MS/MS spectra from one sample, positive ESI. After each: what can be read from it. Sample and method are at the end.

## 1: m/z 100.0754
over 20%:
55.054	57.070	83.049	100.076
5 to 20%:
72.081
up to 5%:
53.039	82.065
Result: Composition C5H10NO+; not identified further. (p = 1.00). tR 2.5 min.
Fragment ions: 55.054 C4H7+ loss of CH3NO; 57.070 C4H9+ loss of HNCO; 72.081 C4H10N+ loss of CO; 83.049 C5H7O+ loss of NH3; 100.076 C5H10NO+ precursor

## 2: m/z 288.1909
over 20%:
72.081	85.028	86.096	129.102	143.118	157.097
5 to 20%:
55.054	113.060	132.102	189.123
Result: Likely formula C13H25N3O4 ([M+H]+, ion C13H26N3O4+). (p = 0.96). tR 2.5 min.
Fragment ions: 55.054 C4H7+; 72.081 C4H10N+; 85.028 C4H5O2+; 86.096 C5H12N+; 113.060 C6H9O2+ loss of C7H17N3O2; 129.102 C6H13N2O+ loss of C7H13NO3; 132.102 C6H14NO2+ loss of C7H12N2O2; 143.118 C7H15N2O+ loss of C6H11NO3; 157.097 C7H13N2O2+ loss of C6H13NO2; 189.123 C8H17N2O3+ loss of C5H9NO
Structure candidates for C13H25N3O4 [M+H]+, most likely first: Val-Gly-Ile, CCC(C)C(NC(=O)CNC(=O)C(N)C(C)C)C(=O)O 0.36; Val-Gly-Leu, CC(C)CC(NC(=O)CNC(=O)C(N)C(C)C)C(=O)O 0.09; other 0.55

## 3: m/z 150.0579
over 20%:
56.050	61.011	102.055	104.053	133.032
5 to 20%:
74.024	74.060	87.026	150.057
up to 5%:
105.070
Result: C5H11NO2S, seen as [M+H]+. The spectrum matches Methionine, CSCCC(N)C(=O)O (MSI level 2). Class: Carboxylic acids and derivatives. tR 2.6 min.
Fragment ions: 56.050 C3H6N+ loss of C2H6O2S; 61.011 C2H5S+ loss of C3H7NO2; 74.024 C2H4NO2+ loss of C3H8S; 74.060 C3H8NO+ loss of C2H4OS; 87.026 C4H7S+ loss of CH5NO2; 102.055 C4H8NO2+ loss of CH4S; 104.053 C4H10NS+ loss of CH2O2; 133.032 C5H9O2S+ loss of NH3; 150.057 C5H12NO2S+ precursor

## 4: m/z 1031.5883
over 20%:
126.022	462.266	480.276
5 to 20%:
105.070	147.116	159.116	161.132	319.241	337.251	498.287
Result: Composition C52H91N2O14S2+; not identified further. Class: Steroids and steroid derivatives. (p = 1.00). tR 2.6 min.
Fragment ions: 105.070 C8H9+; 126.022 C2H8NO3S+; 147.116 C11H15+; 159.116 C12H15+; 161.132 C12H17+; 462.266 C26H40NO4S+
Structure candidates for C26H45NO7S [2M+H]+, most likely first: taurohyocholic acid, CC(CCC(=O)NCCS(=O)(=O)O)C1CCC2C3C(O)C(O)C4CC(O)CCC4(C)C3CCC12C 0.30; other 0.70

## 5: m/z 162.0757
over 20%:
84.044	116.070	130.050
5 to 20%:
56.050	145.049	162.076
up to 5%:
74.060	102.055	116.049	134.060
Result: [M+H]+, C6H11NO4, COC(=O)CCC(N)C(=O)O, Glutamic acid gamma methyl ester [level 2]. tR 2.6 min.
Fragment ions: 56.050 C3H6N+ loss of C3H6O4; 84.044 C4H6NO+ loss of C2H6O3; 102.055 C4H8NO2+ loss of C2H4O2; 116.070 C5H10NO2+ loss of CH2O2; 130.050 C5H8NO3+ loss of CH4O; 145.049 C6H9O4+ loss of NH3; 162.076 C6H12NO4+ precursor

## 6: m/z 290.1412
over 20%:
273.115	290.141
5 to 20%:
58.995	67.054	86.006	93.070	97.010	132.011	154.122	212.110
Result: Likely formula C13H23NO4S ([M+H]+, ion C13H24NO4S+). Class: Carboxylic acids and derivatives. (p = 0.99). tR 2.6 min.
Fragment ions: 58.995 C2H3S+; 67.054 C5H7+; 86.006 C3H4NS+; 93.070 C7H9+ loss of C6H15NO4S; 97.010 C5H5S+ loss of C8H19NO4; 132.011 C4H6NO2S+ loss of C9H18O2; 154.122 C9H16NO+ loss of C4H8O3S; 212.110 C11H18NOS+ loss of C2H6O3; 273.115 C13H21O4S+ loss of NH3; 290.141 C13H24NO4S+ precursor
Structure candidates for C13H23NO4S [M+H]+, most likely first: COC(=O)CCCCCCCC1NC(C(=O)O)CS1 (in silico) 0.19; other 0.81

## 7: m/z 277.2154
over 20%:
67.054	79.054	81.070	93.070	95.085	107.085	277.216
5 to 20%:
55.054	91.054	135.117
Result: Composition C18H29O2+; not identified further. (p = 1.00). tR 2.6 min.
Fragment ions: 55.054 C4H7+; 67.054 C5H7+; 79.054 C6H7+ loss of C12H22O2; 81.070 C6H9+ loss of C12H20O2; 91.054 C7H7+ loss of C11H22O2; 93.070 C7H9+ loss of C11H20O2; 95.085 C7H11+ loss of C11H18O2; 107.085 C8H11+ loss of C10H18O2; 135.117 C10H15+ loss of C8H14O2; 277.216 C18H29O2+ precursor

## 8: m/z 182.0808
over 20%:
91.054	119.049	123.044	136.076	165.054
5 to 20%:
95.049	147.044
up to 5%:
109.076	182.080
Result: Composition C9H12NO3+; not identified further. Class: Carboxylic acids and derivatives. (p = 1.00). tR 2.6 min.
Fragment ions: 91.054 C7H7+ loss of C2H5NO3; 95.049 C6H7O+ loss of C3H5NO2; 119.049 C8H7O+ loss of CH5NO2; 123.044 C7H7O2+ loss of C2H5NO; 136.076 C8H10NO+ loss of CH2O2; 147.044 C9H7O2+ loss of H2O + NH3; 165.054 C9H9O3+ loss of NH3; 182.080 C9H12NO3+ precursor

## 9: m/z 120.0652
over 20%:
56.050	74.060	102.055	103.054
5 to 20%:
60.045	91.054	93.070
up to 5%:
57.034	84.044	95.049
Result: Likely formula C4H9NO3 ([M+H]+, ion C4H10NO3+). Class: Carboxylic acids and derivatives. (p = 0.97). tR 2.7 min.
Fragment ions: 56.050 C3H6N+ loss of CH2O2 + H2O; 60.045 C2H6NO+ loss of C2H4O2; 74.060 C3H8NO+ loss of CH2O2; 84.044 C4H6NO+ loss of 2 H2O; 102.055 C4H8NO2+ loss of H2O
Structure candidates for C4H9NO3 [M+H]+, most likely first: threonine, CC(O)C(N)C(=O)O 0.44; O=C(O)CNCCO 0.07; other 0.49

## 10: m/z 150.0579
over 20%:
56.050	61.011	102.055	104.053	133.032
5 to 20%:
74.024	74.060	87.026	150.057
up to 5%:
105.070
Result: Methionine, C5H11NO2S, [M+H]+, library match (level 2). SMILES CSCCC(N)C(=O)O. Compound class: Organic acids and derivatives / Carboxylic acids and derivatives. tR 2.7 min.
Fragment ions: 56.050 C3H6N+ loss of C2H6O2S; 61.011 C2H5S+ loss of C3H7NO2; 74.024 C2H4NO2+ loss of C3H8S; 74.060 C3H8NO+ loss of C2H4OS; 87.026 C4H7S+ loss of CH5NO2; 102.055 C4H8NO2+ loss of CH4S; 104.053 C4H10NS+ loss of CH2O2; 133.032 C5H9O2S+ loss of NH3; 150.057 C5H12NO2S+ precursor

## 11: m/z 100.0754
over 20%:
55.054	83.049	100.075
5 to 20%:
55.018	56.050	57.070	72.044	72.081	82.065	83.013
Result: Composition C5H10NO+; not identified further. (p = 1.00). tR 2.8 min.
Fragment ions: 55.018 C3H3O+ loss of C2H7N; 55.054 C4H7+ loss of CH3NO; 56.050 C3H6N+ loss of C2H4O; 57.070 C4H9+ loss of HNCO; 72.044 C3H6NO+ loss of C2H4; 72.081 C4H10N+ loss of CO; 82.065 C5H8N+ loss of H2O; 83.049 C5H7O+ loss of NH3; 100.075 C5H10NO+ precursor

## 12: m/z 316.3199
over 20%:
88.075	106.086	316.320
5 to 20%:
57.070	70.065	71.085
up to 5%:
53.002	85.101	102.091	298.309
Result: Composition C19H42NO2+; not identified further. (p = 1.00). tR 2.8 min.
Fragment ions: 57.070 C4H9+; 71.085 C5H11+; 85.101 C6H13+; 316.320 C19H42NO2+ precursor

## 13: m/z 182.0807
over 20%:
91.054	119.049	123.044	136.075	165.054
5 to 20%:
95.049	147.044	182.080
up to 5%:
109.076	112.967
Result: Composition C9H12NO3+; not identified further. Class: Carboxylic acids and derivatives. (p = 1.00). tR 2.8 min.
Fragment ions: 91.054 C7H7+ loss of C2H5NO3; 95.049 C6H7O+ loss of C3H5NO2; 119.049 C8H7O+ loss of CH5NO2; 123.044 C7H7O2+ loss of C2H5NO; 136.075 C8H10NO+ loss of CH2O2; 147.044 C9H7O2+ loss of H2O + NH3; 165.054 C9H9O3+ loss of NH3; 182.080 C9H12NO3+ precursor

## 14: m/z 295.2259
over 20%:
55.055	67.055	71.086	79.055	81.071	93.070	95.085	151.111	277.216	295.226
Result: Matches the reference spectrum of FA 18:3;O: C18H30O3, ion [M+H]+. Only the carbons, unsaturation and extra oxygens of the chain are known. Belongs to fatty acid. tR 2.8 min.
Fragment ions: 67.055 C5H7+; 71.086 C5H11+; 79.055 C6H7+; 81.071 C6H9+; 93.070 C7H9+; 95.085 C7H11+; 151.111 C10H15O+ loss of C8H16O2; 277.216 C18H29O2+ loss of H2O; 295.226 C18H31O3+ precursor

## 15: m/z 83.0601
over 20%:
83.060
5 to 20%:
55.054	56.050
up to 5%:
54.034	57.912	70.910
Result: Composition C4H7N2+; not identified further. May be an in-source fragment. (p = 1.00). tR 2.9 min.
Fragment ions: 54.034 C3H4N+ loss of CH3N; 56.050 C3H6N+ loss of HCN; 83.060 C4H7N2+ precursor

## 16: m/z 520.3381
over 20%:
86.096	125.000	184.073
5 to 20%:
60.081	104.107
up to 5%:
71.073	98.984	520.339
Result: Lipid: LPC 18:2 (C26H50NO7P, [M+H]+). The chain is known only by its carbons and double bonds. tR 2.9 min.
Fragment ions: 60.081 C3H10N+; 86.096 C5H12N+; 104.107 C5H14NO+; 125.000 C2H6O4P+; 184.073 C5H15NO4P+; 520.339 C26H51NO7P+ precursor

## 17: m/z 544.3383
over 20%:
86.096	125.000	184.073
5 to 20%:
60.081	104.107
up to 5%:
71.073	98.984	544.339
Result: Composition C26H52NNaO7P+; not identified further. Class: Glycerophospholipids. This ion alone may not settle the call. (p = 0.94). tR 2.9 min.
Fragment ions: 60.081 C3H10N+; 86.096 C5H12N+; 104.107 C5H14NO+; 544.339 C26H52NNaO7P+ precursor

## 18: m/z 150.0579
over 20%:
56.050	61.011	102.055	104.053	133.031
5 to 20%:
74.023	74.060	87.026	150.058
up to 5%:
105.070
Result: Neutral formula C5H11NO2S ([M+H]+); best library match Methionine, SMILES CSCCC(N)C(=O)O. Belongs to Organic acids and derivatives > Carboxylic acids and derivatives. tR 2.9 min.
Fragment ions: 56.050 C3H6N+ loss of C2H6O2S; 61.011 C2H5S+ loss of C3H7NO2; 74.023 C2H4NO2+ loss of C3H8S; 74.060 C3H8NO+ loss of C2H4OS; 87.026 C4H7S+ loss of CH5NO2; 102.055 C4H8NO2+ loss of CH4S; 104.053 C4H10NS+ loss of CH2O2; 133.031 C5H9O2S+ loss of NH3; 150.058 C5H12NO2S+ precursor

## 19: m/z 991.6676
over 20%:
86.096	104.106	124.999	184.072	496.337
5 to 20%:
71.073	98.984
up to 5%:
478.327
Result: Composition C48H101N2O14P2+; not identified further. Class: Glycerophospholipids. (p = 0.98). tR 2.9 min.
Fragment ions: 86.096 C5H12N+; 98.984 H4O4P+; 104.106 C5H14NO+; 124.999 C2H6O4P+; 184.072 C5H15NO4P+; 478.327 C24H49NO6P+

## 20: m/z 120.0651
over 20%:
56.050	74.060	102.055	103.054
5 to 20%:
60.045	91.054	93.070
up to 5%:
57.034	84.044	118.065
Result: Likely formula C4H9NO3 ([M+H]+, ion C4H10NO3+). Class: Carboxylic acids and derivatives. (p = 0.97). tR 3.0 min.
Fragment ions: 56.050 C3H6N+ loss of CH2O2 + H2O; 57.034 C3H5O+ loss of CH5NO2; 60.045 C2H6NO+ loss of C2H4O2; 74.060 C3H8NO+ loss of CH2O2; 84.044 C4H6NO+ loss of 2 H2O; 102.055 C4H8NO2+ loss of H2O
Structure candidates for C4H9NO3 [M+H]+, most likely first: threonine, CC(O)C(N)C(=O)O 0.44; O=C(O)CNCCO 0.07; other 0.49

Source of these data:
Source: Mus musculus
Acquired on: Q Exactive
Health: healthy
Time: 12 days post infection
Distance from anus: 50 cm
Method: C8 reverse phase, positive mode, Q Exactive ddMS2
Treatment: uninfected control
Setting: duodenum
Material: small intestine tissue
Dataset: Mice GIMap Small-Intestine Positive
Accession: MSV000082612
